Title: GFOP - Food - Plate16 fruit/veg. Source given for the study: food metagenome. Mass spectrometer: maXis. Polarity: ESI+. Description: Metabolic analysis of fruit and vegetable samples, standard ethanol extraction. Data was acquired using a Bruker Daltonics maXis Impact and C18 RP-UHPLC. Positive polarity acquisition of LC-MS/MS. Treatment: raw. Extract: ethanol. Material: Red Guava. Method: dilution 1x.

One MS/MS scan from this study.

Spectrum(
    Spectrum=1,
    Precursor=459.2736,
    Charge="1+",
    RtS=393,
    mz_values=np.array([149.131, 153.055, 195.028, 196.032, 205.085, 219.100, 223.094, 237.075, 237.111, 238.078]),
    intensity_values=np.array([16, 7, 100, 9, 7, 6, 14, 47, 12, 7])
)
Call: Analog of Macrocarpal B (CC(C)CC(c1c(O)c(C=O)c(O)c(C=O)c1O)C1(C)CCC2C1C1C(CCC2(C)O)C1(C)C); mass difference -14.0157, -CH2. Formula C27H38O6, [M+H]+. The formula is firmer than the structure.
Assigned peaks: 149.131 C11H17+ | 195.028 C9H7O5+ | 237.075 C12H13O5+
